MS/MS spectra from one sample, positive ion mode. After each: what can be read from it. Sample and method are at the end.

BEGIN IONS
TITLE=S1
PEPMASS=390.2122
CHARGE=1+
204.087 100 C8H14NO5+
158.081 59 C7H12NO3+
112.076 28 C6H10NO+
390.210 21 C18H32NO8+ (precursor)
85.065 15 C5H9O+
88.039 8 C3H6NO2+
186.076 6 C8H12NO4+
140.070 5 C7H10NO2+
74.024 5 C2H4NO2+
344.207 5 C17H30NO6+ (loss of CH2O2)
END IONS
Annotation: Ion formula C18H32NO8+; adduct and structure open. Likely class: Carboxylic acids and derivatives. (p = 0.99). RT 2.5 min.

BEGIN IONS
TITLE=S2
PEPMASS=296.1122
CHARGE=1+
250.107 100 C13H16NO4+ (loss of CH2O2)
278.102 52 C14H16NO5+ (loss of H2O)
136.076 43 C8H10NO+
296.114 39 C14H18NO6+ (precursor)
165.055 39 C9H9O3+
123.044 38 C7H7O2+
114.055 32 C5H8NO2+
131.058 25
107.049 23 C7H7O+
148.076 23 C9H10NO+
END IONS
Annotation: Ion formula C14H18NO6+; adduct and structure open. Likely class: Carboxylic acids and derivatives. (p = 0.99). RT 0.4 min.

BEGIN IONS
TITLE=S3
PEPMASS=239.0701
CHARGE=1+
211.075 100 C14H11O2+ (loss of CO)
107.049 19 C7H7O+
183.080 10 C13H11O+ (loss of C2O2)
145.065 7
212.079 6
185.037 4
155.087 4
95.085 4
239.069 4 C15H11O3+ (precursor)
85.065 4
END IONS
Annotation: Ion formula C15H11O3+; adduct and structure open. (p = 1.00). RT 3.4 min.

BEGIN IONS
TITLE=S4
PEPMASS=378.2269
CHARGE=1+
378.228 100 C21H32NO5+ (precursor)
332.223 24 C20H30NO3+ (loss of CH2O2)
230.154 20 C15H20NO+
85.065 9 C5H9O+
248.165 4 C15H22NO2+
231.157 3
67.055 2 C5H7+
118.065 2 C8H8N+
57.070 2 C4H9+
333.221 2
END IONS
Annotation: Ion formula C21H32NO5+; adduct and structure open. (p = 0.99). RT 3.4 min.

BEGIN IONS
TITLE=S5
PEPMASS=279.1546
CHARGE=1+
84.081 100 C5H10N+
128.071 72 C6H10NO2+
164.920 46
130.086 43 C6H12NO2+
225.123 33 C11H17N2O3+ (loss of 3 H2O)
279.155 23 C11H23N2O6+ (precursor)
81.034 22 C5H5O+
164.107 13 C10H14NO+
250.915 13
98.060 12 C5H8NO+
END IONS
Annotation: Ion C11H23N2O6+, likely [M+H]+ of C11H22N2O6; structure open. Likely class: Carboxylic acids and derivatives. (p = 0.96). RT 0.2 min.
Possible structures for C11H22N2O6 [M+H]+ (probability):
  NC(CCCCNCC(=O)C(O)C(O)CO)C(=O)O, p=0.40
  NC(CCCCNCC1(O)OCC(O)C1O)C(=O)O, p=0.23
  none of these, p=0.37

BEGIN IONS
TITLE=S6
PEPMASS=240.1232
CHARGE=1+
240.123 100 C12H18NO4+ (precursor)
110.060 30 C6H8NO+
194.081 24 C10H12NO3+ (loss of C2H6O)
85.065 20 C5H9O+
194.117 18 C11H16NO2+ (loss of CH2O2)
152.070 14 C8H10NO2+ (loss of C4H8O2)
140.034 13 C6H6NO3+
222.075 12
87.044 11 C4H7O2+
140.071 10 C7H10NO2+
END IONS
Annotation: Ion formula C12H18NO4+; adduct and structure open. (p = 0.99). RT 0.4 min.

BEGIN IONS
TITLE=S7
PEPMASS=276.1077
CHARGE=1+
138.055 100 C7H8NO2+
126.055 25 C6H8NO2+
144.065 24 C6H10NO3+
230.139 16
168.066 15 C8H10NO3+
258.134 12
84.044 9 C4H6NO+
186.076 9 C8H12NO4+ (loss of C3H6O3)
86.097 9 C5H12N+
98.060 7 C5H8NO+
END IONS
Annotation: Ion formula C11H18NO7+; adduct and structure open. (p = 0.99). RT 0.5 min.
Possible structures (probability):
  CC(O)=NC1C2OCC(O2)C(O)C1OC(C)C(=O)O as [M+H]+, p=0.18
  N-Acetylmuramic Acid, CC(=O)NC1C(O)OC(CO)C(O)C1OC(C)C(=O)O as [M+H-H2O]+, p=0.16
  none of these, p=0.66

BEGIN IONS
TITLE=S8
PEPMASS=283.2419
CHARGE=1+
283.242 100 C21H31+ (precursor)
201.164 10 C15H21+ (loss of C6H10)
173.133 10 C13H17+
95.086 9 C7H11+
135.116 8 C10H15+
187.148 8 C14H19+ (loss of C7H12)
147.116 7 C11H15+
227.180 7 C17H23+ (loss of C4H8)
159.117 6 C12H15+
145.102 6 C11H13+
END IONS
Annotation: Ion formula C21H31+; adduct and structure open. (p = 0.95). RT 6.1 min.
Possible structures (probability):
  C=CC1CCC2C3C(O)CC4CC(O)CCC4(C)C3CCC12C as [M+H-2H2O]+, p=0.23
  C=CC1CCC2C3CCC4CC(O)CCC4(C)C3CC(O)C12C as [M+H-2H2O]+, p=0.13
  3alpha-hydroxy-5alpha-pregnan-20-one, CC(=O)C1CCC2C3CCC4CC(O)CCC4(C)C3CCC12C as [M+H-2H2O]+, p=0.09
  C=C1C=C2C=CC3C(CCC4(C)C(C)CCC34)C2(C)CC1 as [M+H]+, p=0.05
  none of these, p=0.50

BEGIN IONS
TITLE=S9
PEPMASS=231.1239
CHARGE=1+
231.124 100 C12H15N4O+ (precursor)
148.087 42 C8H10N3+ (loss of C4H5NO)
189.113 19 C10H13N4+ (loss of C2H2O)
190.097 12 C10H12N3O+ (loss of C2H3N)
124.087 11 C6H10N3+
82.065 9 C5H8N+
149.071 9 C8H9N2O+ (loss of C4H6N2)
107.060 9 C6H7N2+
149.091 7
125.071 4 C6H9N2O+
END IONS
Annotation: Ion C12H15N4O+, likely [M+H]+ of C12H14N4O; structure open. (p = 0.95). RT 11.8 min.

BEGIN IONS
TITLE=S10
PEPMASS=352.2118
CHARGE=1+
352.212 100 C19H30NO5+ (precursor)
204.139 19 C13H18NO+
306.206 17 C18H28NO3+ (loss of CH2O2)
222.149 14 C13H20NO2+
85.065 11 C5H9O+
279.160 4 C16H23O4+ (loss of C3H7NO)
259.237 4
74.904 4
56.930 3
END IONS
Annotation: Ion C19H30NO5+, likely [M+H]+ of C19H29NO5; structure open. (p = 0.71). RT 2.6 min.

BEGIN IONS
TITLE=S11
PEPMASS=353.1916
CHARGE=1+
186.112 100 C9H16NO3+
204.123 74 C9H18NO4+
353.193 25 C14H29N2O8+ (precursor)
144.102 23 C7H14NO2+
72.081 18 C4H10N+
168.102 17 C9H14NO2+
84.081 14 C5H10N+
202.107 10 C9H16NO4+
114.091 6 C6H12NO+
70.065 5 C4H8N+
END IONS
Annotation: Ion C14H29N2O8+, likely [M+H]+ of C14H28N2O8; structure open. (p = 0.86). RT 0.3 min.

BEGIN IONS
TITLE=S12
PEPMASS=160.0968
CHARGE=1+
142.086 100 C7H12NO2+ (loss of H2O)
98.060 74 C5H8NO+ (loss of C2H6O2)
160.097 34 C7H14NO3+ (precursor)
86.060 17 C4H8NO+ (loss of C3H6O2)
114.091 13 C6H12NO+ (loss of CH2O2)
70.065 13 C4H8N+ (loss of C3H6O3)
124.076 12 C7H10NO+ (loss of 2 H2O)
87.044 10
101.060 9
100.076 8 C5H10NO+ (loss of C2H4O2)
END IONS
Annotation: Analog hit: N-methyldeoxynojirimycin | CN1CC(O)C(O)C(O)C1CO | [M+H]+ | delta -18.0106 | -H2O. Ion formula C7H14NO3+. The scaffold is a hypothesis. RT 0.4 min.

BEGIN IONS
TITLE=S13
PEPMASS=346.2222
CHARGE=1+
160.097 100 C7H14NO3+
346.223 41 C17H32NO6+ (precursor)
114.091 16 C6H12NO+
282.207 8 C16H28NO3+ (loss of CH2O2 + H2O)
85.065 6 C5H9O+
328.213 5
262.234 5
191.029 4
190.866 4
63.968 3
END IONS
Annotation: Best ion formula, uncertain: C17H32NO6+. Another ion of the same compound would help confirm this. (p = 0.69). RT 2.7 min.

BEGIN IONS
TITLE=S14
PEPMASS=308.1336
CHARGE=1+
290.123 100 C12H20NO7+ (loss of H2O)
272.113 75 C12H18NO6+ (loss of 2 H2O)
244.118 71 C11H18NO5+ (loss of CH2O2 + H2O)
226.107 26 C11H16NO4+ (loss of CH6O4)
72.081 23 C4H10N+
150.092 23 C9H12NO+
262.129 22 C11H20NO6+ (loss of CH2O2)
158.081 21 C7H12NO3+
84.081 20 C5H10N+
111.044 13 C6H7O2+
END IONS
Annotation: Ion C12H22NO8+, likely [M+H]+ of C12H21NO8; structure open. Likely class: Carboxylic acids and derivatives. (p = 0.97). RT 0.4 min.

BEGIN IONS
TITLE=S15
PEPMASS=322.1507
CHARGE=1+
258.134 100 C12H20NO5+ (loss of CH2O2 + H2O)
304.139 76 C13H22NO7+ (loss of H2O)
286.129 71 C13H20NO6+ (loss of 2 H2O)
276.144 53 C12H22NO6+ (loss of CH2O2)
86.096 38 C5H12N+
240.123 31 C12H18NO4+ (loss of CH6O4)
322.149 24 C13H24NO8+ (precursor)
164.107 20 C10H14NO+
111.044 14 C6H7O2+
98.097 10 C6H12N+
END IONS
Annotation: Ion C13H24NO8+, likely [M+H]+ of C13H23NO8; structure open. Likely class: Carboxylic acids and derivatives. (p = 0.99). RT 0.5 min.

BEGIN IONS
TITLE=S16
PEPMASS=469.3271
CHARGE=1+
130.050 100 C5H8NO3+
205.081 53 C7H13N2O5+
142.050 53 C6H8NO3+
76.040 31 C2H6NO2+
187.072 28 C7H11N2O4+
84.045 28 C4H6NO+
188.056 16 C7H10NO5+
141.066 16 C6H9N2O2+
114.055 6 C5H8NO2+
469.326 6 C25H45N2O6+ (precursor)
END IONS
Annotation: Ion C25H45N2O6+, likely [M+H]+ of C25H44N2O6; structure open. Likely class: Carboxylic acids and derivatives. (p = 0.98). RT 5.7 min.

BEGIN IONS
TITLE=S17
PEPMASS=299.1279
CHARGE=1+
107.049 100 C7H7O+
133.065 42 C9H9O+
193.086 12 C11H13O3+
182.966 8
175.076 7 C11H11O2+
145.065 7 C10H9O+
263.107 7 C18H15O2+ (loss of 2 H2O)
159.080 6 C11H11O+
237.910 5
253.199 5
END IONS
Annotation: Ion C18H19O4+, likely [M+H]+ of C18H18O4; structure open. Likely class: Furanoid lignans. (p = 0.98). RT 4.1 min.
Possible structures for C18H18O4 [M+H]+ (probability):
  Enterolactone, O=C1OCC(Cc2cccc(O)c2)C1Cc1cccc(O)c1, p=0.30
  3,4-bis[(4-hydroxyphenyl)methyl]oxolan-2-one, O=C1OCC(Cc2ccc(O)cc2)C1Cc1ccc(O)cc1, p=0.10
  4,5-bis[(3-hydroxyphenyl)methyl]oxolan-3-one, O=C1COC(Cc2cccc(O)c2)C1Cc1cccc(O)c1, p=0.04
  none of these, p=0.56

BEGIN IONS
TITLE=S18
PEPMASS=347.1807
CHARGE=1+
186.113 100 C9H16NO3+
293.150 57 C15H21N2O4+ (loss of 3 H2O)
150.091 38 C9H12NO+
311.159 33 C15H23N2O5+ (loss of 2 H2O)
329.171 20 C15H25N2O6+ (loss of H2O)
168.102 18 C9H14NO2+
116.071 17 C5H10NO2+
204.123 16 C9H18NO4+
84.081 15 C5H10N+
86.097 14 C5H12N+
END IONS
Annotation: Ion C15H27N2O7+, likely [M+H]+ of C15H26N2O7; structure open. Likely class: Carboxylic acids and derivatives. (p = 0.75). RT 0.5 min.

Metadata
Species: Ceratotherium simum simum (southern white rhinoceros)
Acquired on: Q Exactive
Sample metadata: method: C18 reverse phase, positive ESI, Q Exactive; health: healthy; sex: female; material: feces; extract: methanol-water (1:1); setting: zoo; latitude and longitude as deposited: 32.88 N, 117.23 W
Study: SD Zoo - Rhino fecal samples 2019
Tags: Rhino, fecal
